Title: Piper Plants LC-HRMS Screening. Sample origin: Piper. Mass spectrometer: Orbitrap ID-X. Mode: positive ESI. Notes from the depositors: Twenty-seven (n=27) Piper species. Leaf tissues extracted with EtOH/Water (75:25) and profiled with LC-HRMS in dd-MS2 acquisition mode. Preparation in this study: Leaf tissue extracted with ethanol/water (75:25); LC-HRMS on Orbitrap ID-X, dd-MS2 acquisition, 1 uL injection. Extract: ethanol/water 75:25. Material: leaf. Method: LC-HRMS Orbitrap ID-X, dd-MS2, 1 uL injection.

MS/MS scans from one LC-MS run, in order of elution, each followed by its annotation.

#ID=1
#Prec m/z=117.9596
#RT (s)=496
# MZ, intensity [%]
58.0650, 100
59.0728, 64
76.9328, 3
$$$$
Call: Not annotated.

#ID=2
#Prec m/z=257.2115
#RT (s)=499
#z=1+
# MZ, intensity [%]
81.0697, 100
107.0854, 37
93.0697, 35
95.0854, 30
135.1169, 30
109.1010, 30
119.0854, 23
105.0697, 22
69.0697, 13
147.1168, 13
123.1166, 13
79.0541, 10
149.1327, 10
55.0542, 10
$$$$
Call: The ion is C15H29O3+.
Fragment ions: 135.1169: C10H15+ | 123.1166: C9H15+ | 119.0854: C9H11+ | 109.1010: C8H13+ | 107.0854: C8H11+ | 105.0697: C8H9+ | 95.0854: C7H11+ | 93.0697: C7H9+ | 81.0697: C6H9+ | 79.0541: C6H7+ | 69.0697: C5H9+ | 55.0542: C4H7+

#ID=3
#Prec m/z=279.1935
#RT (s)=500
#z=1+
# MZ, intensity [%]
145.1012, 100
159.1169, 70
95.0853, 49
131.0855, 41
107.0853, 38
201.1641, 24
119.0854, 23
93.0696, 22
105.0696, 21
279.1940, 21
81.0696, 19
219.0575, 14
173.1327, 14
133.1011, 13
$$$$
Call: The ion is C15H28NaO3+. This ion alone may not settle the call.
Fragment ions: 279.1940: precursor | 201.1641: C15H21+ (H7NaO3 lost) | 173.1327: C13H17+ | 159.1169: C12H15+ | 145.1012: C11H13+ | 133.1011: C10H13+ | 131.0855: C10H11+ | 119.0854: C9H11+ | 107.0853: C8H11+ | 105.0696: C8H9+ | 95.0853: C7H11+ | 93.0696: C7H9+ | 81.0696: C6H9+

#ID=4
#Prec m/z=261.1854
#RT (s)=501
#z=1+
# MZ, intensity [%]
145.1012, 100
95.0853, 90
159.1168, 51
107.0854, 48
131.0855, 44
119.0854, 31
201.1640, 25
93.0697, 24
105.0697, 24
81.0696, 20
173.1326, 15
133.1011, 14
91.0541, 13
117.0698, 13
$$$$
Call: The ion is C17H25O2+. Likely class: Prenol lipids.
Fragment ions: 201.1640: C15H21+ (C2H4O2 lost) | 173.1326: C13H17+ (C4H8O2 lost) | 159.1168: C12H15+ | 145.1012: C11H13+ | 133.1011: C10H13+ | 131.0855: C10H11+ | 119.0854: C9H11+ | 117.0698: C9H9+ | 107.0854: C8H11+ | 105.0697: C8H9+ | 95.0853: C7H11+ | 93.0697: C7H9+ | 91.0541: C7H7+ | 81.0696: C6H9+

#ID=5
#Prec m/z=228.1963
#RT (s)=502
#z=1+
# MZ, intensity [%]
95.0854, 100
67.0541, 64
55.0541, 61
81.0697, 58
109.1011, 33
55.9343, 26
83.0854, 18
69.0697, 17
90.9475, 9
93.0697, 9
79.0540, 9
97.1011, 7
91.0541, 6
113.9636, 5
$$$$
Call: The ion is C13H26NO2+.
Fragment ions: 109.1011: C8H13+ | 97.1011: C7H13+ | 95.0854: C7H11+ | 93.0697: C7H9+ | 91.0541: C7H7+ | 83.0854: C6H11+ | 81.0697: C6H9+ | 79.0540: C6H7+ | 69.0697: C5H9+ | 67.0541: C5H7+ | 55.0541: C4H7+

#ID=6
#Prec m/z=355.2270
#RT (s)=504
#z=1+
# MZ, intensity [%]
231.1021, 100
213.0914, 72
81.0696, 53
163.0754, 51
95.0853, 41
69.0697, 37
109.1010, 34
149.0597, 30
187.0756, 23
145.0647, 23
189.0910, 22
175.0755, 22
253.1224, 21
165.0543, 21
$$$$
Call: The ion is C23H31O3+.
Fragment ions: 253.1224: C17H17O2+ | 231.1021: C14H15O3+ | 213.0914: C14H13O2+ | 189.0910: C12H13O2+ | 187.0756: C12H11O2+ | 175.0755: C11H11O2+ | 165.0543: C9H9O3+ | 163.0754: C10H11O2+ | 149.0597: C9H9O2+ | 145.0647: C10H9O+ | 109.1010: C8H13+ | 95.0853: C7H11+ | 81.0696: C6H9+ | 69.0697: C5H9+

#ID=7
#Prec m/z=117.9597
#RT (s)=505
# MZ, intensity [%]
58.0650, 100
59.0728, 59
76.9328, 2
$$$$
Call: Unknown.

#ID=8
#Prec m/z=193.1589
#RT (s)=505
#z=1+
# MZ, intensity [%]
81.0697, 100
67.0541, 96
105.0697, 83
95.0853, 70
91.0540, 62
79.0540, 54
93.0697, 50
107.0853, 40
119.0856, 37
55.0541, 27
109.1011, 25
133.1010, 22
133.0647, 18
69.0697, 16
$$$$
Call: The ion is C13H21O+.
Fragment ions: 133.1010: C10H13+ (C3H8O lost) | 119.0856: C9H11+ (C4H10O lost) | 109.1011: C8H13+ (C5H8O lost) | 107.0853: C8H11+ (C5H10O lost) | 105.0697: C8H9+ (C5H12O lost) | 95.0853: C7H11+ (C6H10O lost) | 93.0697: C7H9+ | 91.0540: C7H7+ | 81.0697: C6H9+ | 79.0540: C6H7+ | 69.0697: C5H9+ | 67.0541: C5H7+ | 55.0541: C4H7+

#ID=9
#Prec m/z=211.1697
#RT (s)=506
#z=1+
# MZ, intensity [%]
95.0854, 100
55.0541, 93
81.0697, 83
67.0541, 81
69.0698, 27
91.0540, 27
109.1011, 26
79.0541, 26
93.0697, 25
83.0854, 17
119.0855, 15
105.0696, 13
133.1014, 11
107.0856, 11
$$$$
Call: The ion is C13H23O2+.
Fragment ions: 133.1014: C10H13+ (C3H10O2 lost) | 109.1011: C8H13+ | 107.0856: C8H11+ | 105.0696: C8H9+ | 95.0854: C7H11+ | 93.0697: C7H9+ | 91.0540: C7H7+ | 83.0854: C6H11+ | 81.0697: C6H9+ | 79.0541: C6H7+ | 69.0698: C5H9+ | 67.0541: C5H7+ | 55.0541: C4H7+

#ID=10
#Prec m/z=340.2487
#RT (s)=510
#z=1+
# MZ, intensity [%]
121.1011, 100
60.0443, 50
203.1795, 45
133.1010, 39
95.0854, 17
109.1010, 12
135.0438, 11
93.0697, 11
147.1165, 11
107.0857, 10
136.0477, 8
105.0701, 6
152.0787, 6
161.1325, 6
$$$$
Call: The ion is C19H34NO4+.
Fragment ions: 203.1795: C15H23+ | 161.1325: C12H17+ | 147.1165: C11H15+ | 135.0438: C8H7O2+ | 133.1010: C10H13+ | 121.1011: C9H13+ | 109.1010: C8H13+ | 107.0857: C8H11+ | 105.0701: C8H9+ | 95.0854: C7H11+ | 93.0697: C7H9+ | 60.0443: C2H6NO+

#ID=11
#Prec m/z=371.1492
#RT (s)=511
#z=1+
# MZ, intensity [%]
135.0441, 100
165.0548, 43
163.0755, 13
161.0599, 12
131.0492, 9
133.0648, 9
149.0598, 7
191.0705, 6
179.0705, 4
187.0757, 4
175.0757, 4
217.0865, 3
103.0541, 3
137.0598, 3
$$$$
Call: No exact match. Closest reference: Knemolic acid B, O=C(O)c1c(O)cccc1CCCCCCc1ccc2c(c1)OCO2 ([M+H-H2O]+ 325.1434), shifted by +46.0055 (+CH2O2). That gives C21H23O6+. Treat the relationship as a lead only.
Fragment ions: 217.0865: C13H13O3+ | 191.0705: C11H11O3+ | 179.0705: C10H11O3+ | 175.0757: C11H11O2+ | 165.0548: C9H9O3+ | 163.0755: C10H11O2+ | 161.0599: C10H9O2+ | 149.0598: C9H9O2+ | 137.0598: C8H9O2+ | 135.0441: C8H7O2+ | 133.0648: C9H9O+ | 131.0492: C9H7O+ | 103.0541: C8H7+

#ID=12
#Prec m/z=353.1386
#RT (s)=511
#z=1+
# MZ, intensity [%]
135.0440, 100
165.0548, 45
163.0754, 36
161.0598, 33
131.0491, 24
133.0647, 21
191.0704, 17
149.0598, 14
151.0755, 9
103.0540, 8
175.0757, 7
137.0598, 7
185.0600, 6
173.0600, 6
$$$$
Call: Level 3: related to the [M+H-H2O]+ ion of Knemolic acid B, O=C(O)c1c(O)cccc1CCCCCCc1ccc2c(c1)OCO2, with +CO (+27.9949 Da). That gives C21H21O5+. Treat the relationship as a lead only.
Fragment ions: 191.0704: C11H11O3+ | 185.0600: C12H9O2+ | 175.0757: C11H11O2+ | 173.0600: C11H9O2+ | 165.0548: C9H9O3+ | 163.0754: C10H11O2+ | 161.0598: C10H9O2+ | 149.0598: C9H9O2+ | 137.0598: C8H9O2+ | 135.0440: C8H7O2+ | 133.0647: C9H9O+ | 131.0491: C9H7O+ | 103.0540: C8H7+

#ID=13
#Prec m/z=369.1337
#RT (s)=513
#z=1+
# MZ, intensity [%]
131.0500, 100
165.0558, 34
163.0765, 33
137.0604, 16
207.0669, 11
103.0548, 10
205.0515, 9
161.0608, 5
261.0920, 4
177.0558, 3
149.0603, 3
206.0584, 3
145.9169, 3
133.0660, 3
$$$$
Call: The ion is C21H21O6+. This ion alone may not settle the call.
Fragment ions: 137.0604: C8H9O2+ | 131.0500: C9H7O+ | 103.0548: C8H7+

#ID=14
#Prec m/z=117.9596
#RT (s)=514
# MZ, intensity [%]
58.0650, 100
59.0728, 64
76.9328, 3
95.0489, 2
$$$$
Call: Unknown.

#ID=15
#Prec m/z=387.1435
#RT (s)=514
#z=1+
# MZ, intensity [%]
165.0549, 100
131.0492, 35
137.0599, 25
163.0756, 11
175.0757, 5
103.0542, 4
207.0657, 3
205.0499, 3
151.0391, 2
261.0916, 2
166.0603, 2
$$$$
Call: Likely formula C21H22O7 ([M+H]+, ion C21H23O7+). Likely class: Furanoid lignans.
Fragment ions: 175.0757: C11H11O2+ | 165.0549: C9H9O3+ | 163.0756: C10H11O2+ | 137.0599: C8H9O2+ | 131.0492: C9H7O+ | 103.0542: C8H7+
Candidates for C21H22O7 [M+H]+, with the chance of each: COc1cc(CC2COC(=O)C2Cc2cc(OC)c3c(c2)OCO3)ccc1O (in silico) (20%) | other (80%)

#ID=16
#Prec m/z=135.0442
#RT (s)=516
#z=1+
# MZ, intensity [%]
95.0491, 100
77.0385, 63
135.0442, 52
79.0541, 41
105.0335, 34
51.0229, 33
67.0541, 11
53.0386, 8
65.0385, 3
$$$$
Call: The ion is C8H7O2+.
Fragment ions: 135.0442: precursor | 105.0335: C7H5O+ (CH2O lost) | 79.0541: C6H7+ (C2O2 lost) | 77.0385: C6H5+ (C2H2O2 lost) | 53.0386: C4H5+ (C4H2O2 lost) | 51.0229: C4H3+ (C4H4O2 lost)

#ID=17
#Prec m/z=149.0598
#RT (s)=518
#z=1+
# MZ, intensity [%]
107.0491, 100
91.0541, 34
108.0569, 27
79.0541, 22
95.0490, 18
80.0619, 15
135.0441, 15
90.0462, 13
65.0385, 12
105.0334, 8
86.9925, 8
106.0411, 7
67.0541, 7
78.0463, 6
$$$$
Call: The ion is C9H9O2+.
Fragment ions: 135.0441: C8H7O2+ (CH2 lost) | 108.0569: C7H8O+• | 107.0491: C7H7O+ (C2H2O lost) | 105.0334: C7H5O+ (C2H4O lost) | 95.0490: C6H7O+ (C3H2O lost) | 91.0541: C7H7+ (C2H2O2 lost) | 90.0462: C7H6+• | 79.0541: C6H7+ (C3H2O2 lost) | 67.0541: C5H7+ (C4H2O2 lost) | 65.0385: C5H5+ (C4H4O2 lost)

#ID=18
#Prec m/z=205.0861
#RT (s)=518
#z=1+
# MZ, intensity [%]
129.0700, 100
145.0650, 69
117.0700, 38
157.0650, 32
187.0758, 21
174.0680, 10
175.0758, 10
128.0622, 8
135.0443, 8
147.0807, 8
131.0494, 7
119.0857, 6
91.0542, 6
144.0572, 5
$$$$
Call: Level 3: related to the [M+H-H2O]+ ion of 1-[3-hydroxy-2-(2-hydroxypropan-2-yl)-2,3-dihydro-1-benzofuran-5-yl]ethanone, CC(=O)c1ccc2c(c1)C(O)C(C(C)(C)O)O2, with -CH2 (-14.0157 Da). Ion formula C12H13O3+. The link is tentative.
Fragment ions: 187.0758: C12H11O2+ (H2O lost) | 175.0758: C11H11O2+ (CH2O lost) | 174.0680: C11H10O2+• | 157.0650: C11H9O+ (CH4O2 lost) | 145.0650: C10H9O+ (C2H4O2 lost) | 135.0443: C8H7O2+ (C4H6O lost) | 129.0700: C10H9+ (C2H4O3 lost) | 119.0857: C9H11+ (C3H2O3 lost) | 117.0700: C9H9+ (C3H4O3 lost) | 91.0542: C7H7+

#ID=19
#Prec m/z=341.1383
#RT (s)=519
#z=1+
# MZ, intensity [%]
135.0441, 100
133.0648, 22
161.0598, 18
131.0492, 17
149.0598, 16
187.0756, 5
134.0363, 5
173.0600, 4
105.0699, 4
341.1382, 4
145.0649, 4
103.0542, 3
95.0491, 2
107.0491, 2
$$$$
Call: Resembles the [M+H-H2O]+ spectrum of Knemolic acid B (O=C(O)c1c(O)cccc1CCCCCCc1ccc2c(c1)OCO2, m/z 325.1434); the precursor differs by +O. That gives C20H21O5+. Suggests an extra oxygen (hydroxylated or oxidized form). The link is tentative.
Fragment ions: 341.1382: precursor | 187.0756: C12H11O2+ | 173.0600: C11H9O2+ | 161.0598: C10H9O2+ | 149.0598: C9H9O2+ | 145.0649: C10H9O+ | 135.0441: C8H7O2+ | 133.0648: C9H9O+ | 131.0492: C9H7O+ | 107.0491: C7H7O+ | 105.0699: C8H9+ | 103.0542: C8H7+ | 95.0491: C6H7O+

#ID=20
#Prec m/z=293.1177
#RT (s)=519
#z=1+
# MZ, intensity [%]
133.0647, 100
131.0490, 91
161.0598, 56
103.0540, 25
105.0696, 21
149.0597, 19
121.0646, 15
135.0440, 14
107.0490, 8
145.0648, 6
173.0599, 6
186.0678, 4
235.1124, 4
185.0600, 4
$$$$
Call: The ion is C19H17O3+.
Fragment ions: 235.1124: C17H15O+ (C2H2O2 lost) | 173.0599: C11H9O2+ | 161.0598: C10H9O2+ | 149.0597: C9H9O2+ | 145.0648: C10H9O+ | 135.0440: C8H7O2+ | 133.0647: C9H9O+ | 131.0490: C9H7O+ | 121.0646: C8H9O+ | 107.0490: C7H7O+ | 105.0696: C8H9+ | 103.0540: C8H7+

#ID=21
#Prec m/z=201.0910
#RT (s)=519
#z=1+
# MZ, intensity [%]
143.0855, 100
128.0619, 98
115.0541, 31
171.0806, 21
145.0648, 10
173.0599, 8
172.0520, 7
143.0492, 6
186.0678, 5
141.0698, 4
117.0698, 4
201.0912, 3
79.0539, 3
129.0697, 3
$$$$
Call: The ion is C13H13O2+.
Fragment ions: 201.0912: precursor | 173.0599: C11H9O2+ (C2H4 lost) | 171.0806: C12H11O+ (CH2O lost) | 145.0648: C10H9O+ (C3H4O lost) | 143.0855: C11H11+ (C2H2O2 lost) | 143.0492: C10H7O+ (C3H6O lost) | 141.0698: C11H9+ (C2H4O2 lost) | 128.0619: C10H8+• | 115.0541: C9H7+ (C4H6O2 lost)

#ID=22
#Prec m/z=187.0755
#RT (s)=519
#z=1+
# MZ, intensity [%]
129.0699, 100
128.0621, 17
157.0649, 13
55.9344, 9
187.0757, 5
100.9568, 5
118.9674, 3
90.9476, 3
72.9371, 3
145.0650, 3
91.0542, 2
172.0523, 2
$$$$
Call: The ion is C12H11O2+.
Fragment ions: 187.0757: precursor | 157.0649: C11H9O+ (CH2O lost) | 129.0699: C10H9+ (C2H2O2 lost) | 128.0621: C10H8+•

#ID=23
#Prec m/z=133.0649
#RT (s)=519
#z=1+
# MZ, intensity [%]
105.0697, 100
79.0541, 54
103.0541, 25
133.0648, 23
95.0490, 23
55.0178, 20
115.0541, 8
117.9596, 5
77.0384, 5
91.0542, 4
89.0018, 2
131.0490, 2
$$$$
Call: The ion is C9H9O+. May be an in-source fragment of 19.
Fragment ions: 133.0648: precursor | 115.0541: C9H7+ (H2O lost) | 105.0697: C8H9+ (CO lost) | 103.0541: C8H7+ (CH2O lost) | 95.0490: C6H7O+ (C3H2 lost) | 79.0541: C6H7+ (C3H2O lost) | 77.0384: C6H5+ (C3H4O lost) | 55.0178: C3H3O+ (C6H6 lost)

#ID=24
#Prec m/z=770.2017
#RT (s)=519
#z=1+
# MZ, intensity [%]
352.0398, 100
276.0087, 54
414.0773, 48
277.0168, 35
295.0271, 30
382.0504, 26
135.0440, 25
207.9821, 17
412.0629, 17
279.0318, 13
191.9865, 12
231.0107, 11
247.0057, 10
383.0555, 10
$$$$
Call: Unknown.

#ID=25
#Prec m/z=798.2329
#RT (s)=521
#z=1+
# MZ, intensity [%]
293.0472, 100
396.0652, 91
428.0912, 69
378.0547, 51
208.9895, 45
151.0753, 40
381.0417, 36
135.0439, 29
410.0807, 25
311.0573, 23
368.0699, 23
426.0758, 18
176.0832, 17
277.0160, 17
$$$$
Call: Unassigned.

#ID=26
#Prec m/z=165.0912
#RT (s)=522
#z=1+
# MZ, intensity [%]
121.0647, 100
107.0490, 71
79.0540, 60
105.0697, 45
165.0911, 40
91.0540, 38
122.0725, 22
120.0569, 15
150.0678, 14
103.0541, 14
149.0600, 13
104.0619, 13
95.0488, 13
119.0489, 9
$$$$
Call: The ion is C10H13O2+.
Fragment ions: 165.0911: precursor | 150.0678: C9H10O2+• | 149.0600: C9H9O2+ (CH4 lost) | 122.0725: C8H10O+• | 121.0647: C8H9O+ (C2H4O lost) | 120.0569: C8H8O+• | 119.0489: C8H7O+ (C2H6O lost) | 107.0490: C7H7O+ (C3H6O lost) | 105.0697: C8H9+ (C2H4O2 lost) | 104.0619: C8H8+• | 103.0541: C8H7+ (C2H6O2 lost) | 95.0488: C6H7O+ (C4H6O lost) | 91.0540: C7H7+ (C3H6O2 lost) | 79.0540: C6H7+ (C4H6O2 lost)

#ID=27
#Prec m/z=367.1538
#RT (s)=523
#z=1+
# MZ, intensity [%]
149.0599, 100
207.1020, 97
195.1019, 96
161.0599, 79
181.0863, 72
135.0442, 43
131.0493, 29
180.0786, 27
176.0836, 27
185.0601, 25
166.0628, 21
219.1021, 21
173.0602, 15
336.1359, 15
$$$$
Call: Formula only (level 4): ion C22H23O5+; adduct uncertain.
Fragment ions: 336.1359: C21H20O4+• | 219.1021: C13H15O3+ | 207.1020: C12H15O3+ | 195.1019: C11H15O3+ | 185.0601: C12H9O2+ | 181.0863: C10H13O3+ | 180.0786: C10H12O3+• | 176.0836: C11H12O2+• | 173.0602: C11H9O2+ | 166.0628: C9H10O3+• | 161.0599: C10H9O2+ | 149.0599: C9H9O2+ | 135.0442: C8H7O2+ | 131.0493: C9H7O+

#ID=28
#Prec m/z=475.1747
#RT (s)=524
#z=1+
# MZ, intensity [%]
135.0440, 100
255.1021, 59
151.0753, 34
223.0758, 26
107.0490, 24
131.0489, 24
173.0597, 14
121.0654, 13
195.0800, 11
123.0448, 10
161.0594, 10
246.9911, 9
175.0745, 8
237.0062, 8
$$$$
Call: The ion is C28H27O7+.
Fragment ions: 255.1021: C16H15O3+ | 223.0758: C15H11O2+ | 195.0800: C14H11O+ | 175.0745: C11H11O2+ | 173.0597: C11H9O2+ | 161.0594: C10H9O2+ | 151.0753: C9H11O2+ | 135.0440: C8H7O2+ | 131.0489: C9H7O+ | 123.0448: C7H7O2+ | 121.0654: C8H9O+ | 107.0490: C7H7O+

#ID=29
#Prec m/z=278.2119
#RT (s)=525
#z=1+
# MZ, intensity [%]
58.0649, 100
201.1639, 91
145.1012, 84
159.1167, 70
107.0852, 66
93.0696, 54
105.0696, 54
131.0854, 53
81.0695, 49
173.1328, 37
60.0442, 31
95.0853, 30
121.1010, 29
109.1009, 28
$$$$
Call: The ion is C17H28NO2+.
Fragment ions: 201.1639: C15H21+ (C2H7NO2 lost) | 173.1328: C13H17+ | 159.1167: C12H15+ | 145.1012: C11H13+ | 131.0854: C10H11+ | 121.1010: C9H13+ | 109.1009: C8H13+ | 107.0852: C8H11+ | 105.0696: C8H9+ | 95.0853: C7H11+ | 93.0696: C7H9+ | 81.0695: C6H9+ | 60.0442: C2H6NO+ | 58.0649: C3H8N+

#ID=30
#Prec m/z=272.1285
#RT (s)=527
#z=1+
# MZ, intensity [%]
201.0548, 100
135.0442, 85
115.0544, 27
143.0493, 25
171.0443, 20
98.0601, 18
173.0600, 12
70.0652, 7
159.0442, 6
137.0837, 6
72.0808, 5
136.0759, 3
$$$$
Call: Piperyline, C16H17NO3, [M+H]+, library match (level 2). SMILES O=C(C=CC=Cc1ccc2c(c1)OCO2)N1CCCC1. Belongs to Benzodioxoles.
Fragment ions: 201.0548: C12H9O3+ from *C(=O)C=CC=Cc1ccc2c(c1)OCO2 | 173.0600: C11H9O2+ from *C=CC=Cc1ccc2c(c1)OCO2 | 171.0443: C11H7O2+ | 159.0442: C10H7O2+ | 143.0493: C10H7O+ | 136.0759: C8H10NO+ | 135.0442: C8H7O2+ | 115.0544: C9H7+ | 98.0601: C5H8NO+ from *C(=O)N1CCCC1

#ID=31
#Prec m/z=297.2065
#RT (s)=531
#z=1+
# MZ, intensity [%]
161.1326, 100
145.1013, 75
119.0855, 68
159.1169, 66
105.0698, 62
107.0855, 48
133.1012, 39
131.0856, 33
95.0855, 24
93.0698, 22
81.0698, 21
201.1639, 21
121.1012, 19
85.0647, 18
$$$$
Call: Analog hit: Deoxyartemisinin | CC1CCC2C(C)C(=O)OC3OC4(C)CCC1C32O4 | [M+H]+ | delta +30.0470 | +C2H6. So [M+H]+ of C17H28O4. The formula is firmer than the structure.
Fragment ions: 161.1326: C12H17+ | 159.1169: C12H15+ | 145.1013: C11H13+ | 133.1012: C10H13+ | 131.0856: C10H11+ | 121.1012: C9H13+ | 119.0855: C9H11+ | 107.0855: C8H11+ | 105.0698: C8H9+ | 95.0855: C7H11+ | 93.0698: C7H9+ | 85.0647: C5H9O+ | 81.0698: C6H9+

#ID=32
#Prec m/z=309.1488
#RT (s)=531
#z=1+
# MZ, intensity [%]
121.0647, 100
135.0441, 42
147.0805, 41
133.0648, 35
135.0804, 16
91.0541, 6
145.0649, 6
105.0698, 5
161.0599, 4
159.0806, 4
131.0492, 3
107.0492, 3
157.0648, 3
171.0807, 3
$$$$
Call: Likely formula C20H20O3 ([M+H]+, ion C20H21O3+).
Fragment ions: 161.0599: C10H9O2+ | 147.0805: C10H11O+ | 145.0649: C10H9O+ | 135.0804: C9H11O+ | 135.0441: C8H7O2+ | 133.0648: C9H9O+ | 121.0647: C8H9O+ | 105.0698: C8H9+ | 91.0541: C7H7+

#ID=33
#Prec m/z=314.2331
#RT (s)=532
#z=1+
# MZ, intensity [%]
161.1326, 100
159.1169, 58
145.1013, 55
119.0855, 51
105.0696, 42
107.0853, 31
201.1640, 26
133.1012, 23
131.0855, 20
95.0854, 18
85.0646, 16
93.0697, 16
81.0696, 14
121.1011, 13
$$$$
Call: The ion is C17H32NO4+.
Fragment ions: 201.1640: C15H21+ | 161.1326: C12H17+ | 159.1169: C12H15+ | 145.1013: C11H13+ | 133.1012: C10H13+ | 131.0855: C10H11+ | 121.1011: C9H13+ | 119.0855: C9H11+ | 107.0853: C8H11+ | 105.0696: C8H9+ | 95.0854: C7H11+ | 93.0697: C7H9+ | 85.0646: C5H9O+ | 81.0696: C6H9+
